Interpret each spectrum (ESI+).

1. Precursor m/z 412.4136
394.4033 [100%] C26H52NO+ (loss of H2O),
412.4131 [17%] C26H54NO2+ precursor,
300.3252 [5%] C19H42NO+
Interpretation: Ion C26H54NO2+, likely [M+H]+ of C26H53NO2; structure open. Estimated probability 0.95. tR 49.3 min.

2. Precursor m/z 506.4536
270.3151 [100%] C18H40N+,
506.4561 [83%] C32H60NO3+ precursor,
432.3830 [51%] C28H50NO2+ (loss of C4H10O),
460.4503 [31%] C31H58NO+ (loss of CH2O2),
488.4454 [28%] C32H58NO2+ (loss of H2O),
195.1375 [15%] C12H19O2+,
109.1010 [6%] C8H13+,
450.3933 [5%] C28H52NO3+ (loss of C4H8),
193.1584 [4%] C13H21O+,
149.1322 [4%] C11H17+
Interpretation: Ion C32H60NO3+, likely [M+H]+ of C32H59NO3; structure open. Estimated probability 0.99. tR 52.3 min.

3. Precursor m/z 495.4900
495.4875 [100%] C31H63N2O2+ precursor,
156.1379 [11%] C9H18NO+,
140.1067 [11%] C8H14NO+,
340.3568 [9%] C22H46NO+,
138.1274 [7%] C9H16N+,
123.1166 [5%] C9H15+,
462.4664 [4%],
141.1100 [3%],
406.4033 [2%] C27H52NO+ (loss of C4H11NO),
480.4598 [2%],
366.3722 [1%] C24H48NO+,
100.0755 [1%] C5H10NO+
Interpretation: Ion C31H63N2O2+, likely [M+H]+ of C31H62N2O2; structure open. Estimated probability 0.92. tR 52.5 min.
Chance of each structure for C31H62N2O2 [M+H]+: CCCCCCCCCCCCCCCCCCCCCC(=O)NC1CC(C)(C)N(O)C(C)(C)C1 (in silico) (0.22); other (0.78)

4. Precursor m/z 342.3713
342.3722 [100%] C22H48NO+ precursor,
324.3618 [4%] C22H46N+ (loss of H2O),
95.0854 [1%] C7H11+,
109.1011 [1%] C8H13+,
97.1011 [1%] C7H13+,
311.2936 [1%]
Interpretation: Ion formula C22H48NO+; adduct and structure open. Estimated probability 0.98. tR 54.1 min.
Chance of each structure for C22H47NO [M+H]+: 22-aminodocosan-1-ol, NCCCCCCCCCCCCCCCCCCCCCCO (0.28); 1-aminodocosan-6-ol, CCCCCCCCCCCCCCCCC(O)CCCCCN (0.08); 9-(aminomethyl)-2,6,12,16-tetramethylheptadecan-9-ol, CC(C)CCCC(C)CCC(O)(CN)CCC(C)CCCC(C)C (0.05); 9-amino-2,6,13,17-tetramethyloctadecan-9-ol, CC(C)CCCC(C)CCCC(N)(O)CCC(C)CCCC(C)C (0.04); other (0.55)

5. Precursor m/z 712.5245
349.2727 [100%] C22H37O3+,
364.2601 [40%] C18H39NO4P+,
266.2841 [25%] C18H36N+,
257.2257 [21%] C19H29+,
93.0697 [21%] C7H9+,
121.1009 [21%] C9H13+,
191.1790 [20%] C14H23+,
129.0543 [19%] C6H9O3+,
264.2680 [19%] C18H34N+,
95.0854 [18%] C7H11+,
107.0854 [17%] C8H11+,
265.2714 [15%],
135.1165 [15%] C10H15+,
109.1010 [13%] C8H13+
Interpretation: Ion formula C40H75NO7P+; adduct and structure open. Estimated probability 0.99. tR 57.0 min.

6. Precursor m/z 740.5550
377.3041 [100%] C24H41O3+,
266.2836 [35%] C18H36N+,
370.4036 [32%] C24H52NO+,
95.0854 [27%] C7H11+,
364.2600 [20%] C18H39NO4P+,
109.1010 [18%] C8H13+,
93.0697 [18%] C7H9+,
371.4070 [17%],
107.0853 [14%] C8H11+,
121.1009 [14%] C9H13+,
135.1165 [12%] C10H15+,
91.0540 [7%] C7H7+,
123.1165 [6%] C9H15+,
105.0697 [6%] C8H9+
Interpretation: Ion formula C42H79NO7P+; adduct and structure open. Estimated probability 0.99. tR 58.9 min.

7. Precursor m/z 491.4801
109.1009 [100%] C8H13+,
123.1165 [88%] C9H15+,
113.0594 [82%] C6H9O2+,
95.0853 [66%] C7H11+,
137.1320 [65%] C10H17+,
151.1478 [46%] C11H19+,
137.0956 [34%] C9H13O+,
97.1010 [29%] C7H13+,
123.0802 [27%] C8H11O+,
155.1061 [25%] C9H15O2+,
149.0592 [24%],
151.1113 [23%] C10H15O+,
127.0752 [23%] C7H11O2+,
165.1633 [22%] C12H21+
Interpretation: Best ion formula, uncertain: C33H63O2+. Estimated probability 0.79. tR 59.0 min.

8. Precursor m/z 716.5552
339.2885 [100%] C21H39O3+,
280.2989 [24%] C19H38N+,
184.0727 [24%] C5H15NO4P+,
327.2885 [19%] C20H39O3+,
378.2756 [16%] C19H41NO4P+,
95.0853 [15%] C7H11+,
97.1010 [11%] C7H13+,
109.1010 [11%] C8H13+,
121.1009 [11%] C9H13+,
135.1165 [9%] C10H15+,
265.2517 [5%] C18H33O+,
149.1320 [5%] C11H17+,
123.1164 [5%] C9H15+,
107.0853 [4%] C8H11+
Interpretation: Ion formula C40H79NO7P+; adduct and structure open. Estimated probability 1.00. tR 59.4 min.

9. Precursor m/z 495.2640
383.1403 [100%] C22H24O4P+,
439.2030 [99%] C26H32O4P+ (loss of C4H8),
327.0778 [48%] C18H16O4P+,
495.2653 [36%] C30H40O4P+ precursor,
440.2069 [16%],
384.1440 [13%],
328.0815 [5%]
Interpretation: Ion formula C30H40O4P+; adduct and structure open. Estimated probability 1.00. tR 59.6 min.

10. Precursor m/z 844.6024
184.0728 [100%] C5H15NO4P+,
110.0962 [38%] C7H12N+,
113.1068 [20%],
185.0766 [15%],
186.0774 [14%],
139.1225 [12%],
95.0853 [11%] C7H11+,
182.1637 [10%],
659.5967 [8%] C43H79O4+,
124.9998 [6%] C2H6O4P+,
135.1162 [6%] C10H15+,
109.1006 [5%] C8H13+,
97.1012 [5%] C7H13+
Interpretation: Ion C46H87NO10P+, likely [M+H]+ of C46H86NO10P; structure open. Class: Glycerophospholipids. Estimated probability 0.96. tR 60.2 min.

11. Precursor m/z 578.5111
209.1530 [100%] C13H21O2+,
382.3672 [95%] C24H48NO2+,
153.0907 [79%] C9H13O2+,
326.3775 [41%] C22H48N+,
578.5170 [36%] C36H68NO4+ precursor,
504.4402 [30%] C32H58NO3+ (loss of C4H10O),
197.1532 [18%] C12H21O2+,
179.1427 [13%] C12H19O+,
95.0855 [11%] C7H11+,
109.1010 [10%] C8H13+,
560.4995 [9%] C36H66NO3+ (loss of H2O),
448.3782 [9%] C28H50NO3+,
141.0908 [8%] C8H13O2+,
352.3569 [8%] C23H46NO+
Interpretation: Ion formula C36H68NO4+; adduct and structure open. Estimated probability 0.93. tR 60.7 min.

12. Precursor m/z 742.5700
379.3196 [100%] C24H43O3+,
365.3038 [74%] C23H41O3+,
184.0727 [50%] C5H15NO4P+,
353.3039 [33%] C22H41O3+,
339.2884 [29%] C21H39O3+,
351.2884 [23%] C22H39O3+,
364.2598 [16%] C18H39NO4P+,
378.2757 [12%] C19H41NO4P+,
601.5159 [8%] C39H69O4+,
393.3351 [8%] C25H45O3+,
371.4066 [7%],
95.0853 [6%] C7H11+,
390.2759 [6%],
404.2919 [5%]
Interpretation: Ion C42H81NO7P+, likely [M+H]+ of C42H80NO7P; structure open. Estimated probability 0.93. tR 60.7 min.

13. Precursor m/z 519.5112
109.1010 [100%] C8H13+,
123.1165 [89%] C9H15+,
137.1321 [88%] C10H17+,
95.0854 [67%] C7H11+,
97.1010 [50%] C7H13+,
111.1167 [43%] C8H15+,
519.5074 [39%] C35H67O2+ precursor,
151.1477 [39%] C11H19+,
183.1373 [35%] C11H19O2+,
165.1633 [29%] C12H21+,
179.1790 [24%] C13H23+,
501.5000 [23%] C35H65O+ (loss of H2O),
113.0595 [20%] C6H9O2+,
125.1322 [19%] C9H17+
Interpretation: Ion C35H67O2+, likely [M+H]+ of C35H66O2; structure open. Estimated probability 0.81. tR 61.2 min.
Chance of each structure for C35H66O2 [M+H]+: CCCCCCCCCCCCCCCCCCCCCCCCCCCCCCC1=CC(C)OC1=O (in silico) (0.12); other (0.88)

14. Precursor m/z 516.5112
166.1584 [100%] C11H20N+,
95.0853 [71%] C7H11+,
109.1009 [47%] C8H13+,
498.5027 [41%] C35H64N+ (loss of H2O),
204.1739 [28%] C14H22N+,
97.1009 [28%] C7H13+,
123.1165 [24%] C9H15+,
152.1428 [20%] C10H18N+,
212.1638 [17%],
111.1165 [17%] C8H15+,
135.0799 [16%] C9H11O+,
232.2052 [16%] C16H26N+,
178.1583 [14%] C12H20N+,
149.1320 [12%] C11H17+
Interpretation: Best ion formula, uncertain: C35H66NO+. Estimated probability 0.57. tR 62.8 min.

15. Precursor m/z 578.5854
282.3144 [100%] C19H40N+,
95.0853 [76%] C7H11+,
109.1008 [59%] C8H13+,
312.3251 [59%] C20H42NO+,
97.1008 [51%] C7H13+,
123.1164 [46%] C9H15+,
560.5762 [29%] C38H74NO+ (loss of H2O),
550.5910 [29%] C37H76NO+ (loss of CO),
111.1166 [28%] C8H15+,
135.1164 [25%] C10H15+,
121.1009 [23%] C9H13+,
253.2515 [23%] C17H33O+,
137.1319 [21%] C10H17+,
536.5754 [19%] C36H74NO+ (loss of C2H2O)
Interpretation: Best ion formula, uncertain: C38H76NO2+. Estimated probability 0.78. tR 63.9 min.

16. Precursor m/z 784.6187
393.3354 [100%] C25H45O3+,
184.0729 [68%] C5H15NO4P+,
395.3513 [64%] C25H47O3+,
421.3666 [30%] C27H49O3+,
392.2919 [17%],
390.2760 [10%],
95.0854 [10%] C7H11+,
294.3149 [9%] C20H40N+,
339.2888 [7%] C21H39O3+,
109.1010 [7%] C8H13+,
97.1011 [5%] C7H13+,
364.2599 [5%] C18H39NO4P+,
135.1167 [4%] C10H15+,
121.1011 [4%] C9H13+
Interpretation: Ion formula C45H87NO7P+; adduct and structure open. Class: Glycerophospholipids. Estimated probability 1.00. tR 64.2 min.

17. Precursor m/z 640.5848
454.4604 [100%] C29H60NO2+,
408.4549 [58%] C28H58N+,
398.3981 [40%] C25H52NO2+,
352.3924 [35%] C24H50N+,
384.3826 [17%] C24H50NO2+,
622.6506 [17%],
468.4759 [13%] C30H62NO2+,
606.6519 [8%],
296.3301 [8%] C20H42N+,
412.4132 [6%] C26H54NO2+,
426.4289 [6%] C27H56NO2+,
338.3767 [5%] C23H48N+,
482.4916 [5%] C31H64NO2+
Interpretation: Ion formula C39H78NO5+; adduct and structure open. Estimated probability 0.99. tR 64.4 min.

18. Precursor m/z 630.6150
264.2680 [100%] C18H34N+,
282.2786 [20%] C18H36NO+,
252.2680 [12%] C17H34N+
Interpretation: Ion C42H80NO2+, likely [M+H-H2O]+ of C42H81NO3; structure open. Estimated probability 1.00. tR 64.5 min.

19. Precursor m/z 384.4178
384.4187 [100%] C25H54NO+ precursor,
338.3770 [59%] C23H48N+ (loss of C2H6O),
272.2940 [24%] C17H38NO+,
254.2834 [16%] C17H36N+,
256.2990 [7%] C17H38N+,
255.2912 [3%]
Interpretation: Ion formula C25H54NO+; adduct and structure open. Class: Organonitrogen compounds. Estimated probability 0.96. tR 65.0 min.

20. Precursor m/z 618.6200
264.2681 [100%] C18H34N+,
282.2786 [22%] C18H36NO+,
252.2681 [21%] C17H34N+,
618.6149 [5%] C41H80NO2+ precursor
Interpretation: Ion C41H80NO2+, likely [M+H-H2O]+ of C41H81NO3; structure open. Class: Sphingolipids. Estimated probability 0.96. tR 65.3 min.

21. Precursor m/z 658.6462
292.2990 [100%] C20H38N+,
264.2678 [31%] C18H34N+,
310.3095 [20%] C20H40NO+,
280.2989 [12%] C19H38N+,
282.2784 [6%] C18H36NO+
Interpretation: Level 3: Cer 44:2;O2 | C44H85NO3 | [M+H-H2O]+. tR 65.9 min.

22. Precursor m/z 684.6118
467.4085 [100%] C29H55O4+,
439.3769 [62%] C27H51O4+,
264.2679 [26%] C18H34N+,
183.1738 [17%] C12H23O+,
95.0854 [15%] C7H11+,
109.1009 [14%] C8H13+,
262.2524 [8%] C18H32N+,
211.2052 [6%] C14H27O+,
123.1165 [6%] C9H15+,
290.2836 [5%] C20H36N+,
282.2786 [5%] C18H36NO+,
495.4400 [5%] C31H59O4+,
236.2365 [4%] C16H30N+
Interpretation: Ion formula C41H82NO6+; adduct and structure open. Class: Glycerolipids. Estimated probability 1.00. tR 66.4 min.

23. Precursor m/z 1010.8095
603.5332 [100%] C39H71O4+,
310.3095 [26%] C20H40NO+,
154.0258 [16%] C3H9NO4P+,
265.2516 [15%] C18H33O+,
95.0853 [8%] C7H11+,
575.5007 [7%] C37H67O4+,
408.2859 [7%] C20H43NO5P+,
135.1164 [6%] C10H15+,
121.1008 [5%] C9H13+,
109.1008 [5%] C8H13+,
97.1010 [4%] C7H13+
Interpretation: Ion C59H113NO9P+, likely [M+H]+ of C59H112NO9P; structure open. Estimated probability 0.91. tR 66.9 min.
Chance of each structure for C59H112NO9P [M+H]+: CCCCCCCCC=CCCCCCCCC(=O)OCC(COP(=O)(O)OCCNC(=O)CCCCCCCCCCCCCCCCC)OC(=O)CCCCCCCC=CCCCCCCCC (0.44); other (0.56)

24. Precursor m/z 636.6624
95.0853 [100%] C7H11+,
267.2674 [75%] C18H35O+,
109.1009 [69%] C8H13+,
97.1009 [57%] C7H13+,
323.3297 [53%] C22H43O+,
618.6535 [45%] C42H84NO+ (loss of H2O),
123.1165 [40%] C9H15+,
352.3911 [33%] C24H50N+,
111.1167 [29%] C8H15+,
281.2833 [26%] C19H37O+,
337.3430 [25%],
298.3089 [20%] C19H40NO+,
338.3768 [17%] C23H48N+,
110.1045 [17%]
Interpretation: Ion formula C42H86NO2+; adduct and structure open. Estimated probability 0.93. tR 67.2 min.

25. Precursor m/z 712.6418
495.4393 [100%] C31H59O4+,
467.4080 [95%] C29H55O4+,
439.3765 [46%] C27H51O4+,
264.2676 [35%] C18H34N+,
95.0853 [28%] C7H11+,
109.1008 [25%] C8H13+,
183.1736 [21%] C12H23O+,
211.2048 [14%] C14H27O+,
123.1164 [11%] C9H15+,
523.4706 [9%] C33H63O4+,
282.2780 [7%] C18H36NO+,
97.1010 [7%] C7H13+,
135.0799 [5%] C9H11O+,
239.2361 [5%] C16H31O+
Interpretation: Ion formula C43H86NO6+; adduct and structure open. Estimated probability 1.00. tR 67.7 min.

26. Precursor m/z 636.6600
618.6530 [100%] C42H84NO+ (loss of H2O),
608.6675 [44%] C41H86NO+ (loss of CO),
576.6434 [42%] C40H82N+ (loss of C2H4O2),
314.3408 [32%] C20H44NO+,
370.4033 [27%] C24H52NO+,
354.3723 [18%] C23H48NO+,
298.3100 [16%] C19H40NO+,
594.6528 [12%] C40H84NO+ (loss of C2H2O),
356.3876 [12%] C23H50NO+,
300.3255 [12%] C19H42NO+,
296.3307 [8%] C20H42N+,
368.3880 [7%] C24H50NO+,
352.3924 [6%] C24H50N+,
312.3248 [6%] C20H42NO+
Interpretation: Ion C42H86NO2+, likely [M+H]+ of C42H85NO2; structure open. Estimated probability 0.94. tR 68.7 min.

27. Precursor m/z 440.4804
328.3563 [100%] C21H46NO+,
440.4812 [87%] C29H62NO+ precursor,
310.3456 [70%] C21H44N+,
312.3614 [34%] C21H46N+,
311.3536 [8%]
Interpretation: Ion formula C29H62NO+; adduct and structure open. Estimated probability 1.00. tR 68.9 min.

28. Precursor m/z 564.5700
298.3097 [100%] C19H40NO+,
326.3406 [8%] C21H44NO+,
282.3148 [5%] C19H40N+
Interpretation: Ion formula C37H74NO2+; adduct and structure open. Estimated probability 0.98. tR 68.9 min.

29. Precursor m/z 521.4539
521.4550 [100%] C33H61O4+ precursor,
95.0853 [76%] C7H11+,
109.1009 [58%] C8H13+,
121.1009 [35%] C9H13+,
97.1010 [34%] C7H13+,
135.1165 [33%] C10H15+,
123.1165 [32%] C9H15+,
211.2049 [19%] C14H27O+,
111.1166 [19%] C8H15+,
137.1320 [17%] C10H17+,
237.2203 [16%] C16H29O+,
149.1322 [15%] C11H17+,
219.2100 [11%] C16H27+,
252.2679 [10%]
Interpretation: Ion formula C33H61O4+; adduct and structure open. Estimated probability 1.00. tR 69.1 min.

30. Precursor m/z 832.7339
185.1277 [100%],
561.4855 [72%] C36H65O4+,
127.0862 [67%],
646.6829 [49%] C44H88NO+,
547.4705 [41%] C35H63O4+,
535.4704 [37%] C34H63O4+,
533.4537 [34%] C34H61O4+,
184.0727 [31%] C9H12O4+•,
109.1009 [29%] C8H13+,
95.0853 [29%] C7H11+,
121.1007 [23%] C9H13+,
352.3561 [23%] C23H46NO+,
97.1009 [22%] C7H13+,
135.1163 [20%] C10H15+
Interpretation: The ion is best explained as C52H98NO6+. tR 69.7 min.

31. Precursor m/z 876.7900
95.0853 [100%] C7H11+,
577.5082 [79%] C36H67NO4+•,
576.5048 [67%],
135.1163 [65%] C10H15+,
121.1009 [63%] C9H13+,
109.1008 [60%] C8H13+,
97.1009 [55%] C7H13+,
605.5399 [39%] C38H71NO4+•,
604.5372 [30%],
123.1165 [29%] C9H15+,
96.0886 [27%],
149.1319 [27%] C11H17+,
265.2520 [26%] C18H33O+,
107.0852 [24%] C8H11+
Interpretation: Ion formula C55H106NO6+; adduct and structure open. Estimated probability 0.96. tR 70.8 min.

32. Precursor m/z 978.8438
655.5641 [100%] C43H75O4+,
121.1008 [57%] C9H13+,
95.0853 [54%] C7H11+,
608.6689 [51%] C41H86NO+,
339.2885 [43%] C21H39O3+,
93.0696 [41%] C7H9+,
135.1165 [39%] C10H15+,
109.1008 [36%] C8H13+,
107.0853 [34%] C8H11+,
205.1944 [32%] C15H25+,
679.5640 [32%] C45H75O4+,
659.5941 [29%] C43H79O4+,
609.6720 [27%],
627.5336 [26%] C41H71O4+
Interpretation: Ion formula C63H112NO6+; adduct and structure open. Estimated probability 1.00. tR 71.7 min.

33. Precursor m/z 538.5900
300.3252 [100%] C19H42NO+,
282.3148 [18%] C19H40N+,
284.3306 [7%] C19H42N+,
310.3456 [4%] C21H44N+
Interpretation: Ion formula C36H76NO+; adduct and structure open. Estimated probability 0.99. tR 72.5 min.

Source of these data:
Species: Homo sapiens
MS platform: LTQ Orbitrap Velos
This injection: material: primary human airway epithelial cells; method: lipidomics LC-MS/MS positive mode, HSS T3 column, LTQ Orbitrap Velos; time: 0 h; treatment: mock infection
Data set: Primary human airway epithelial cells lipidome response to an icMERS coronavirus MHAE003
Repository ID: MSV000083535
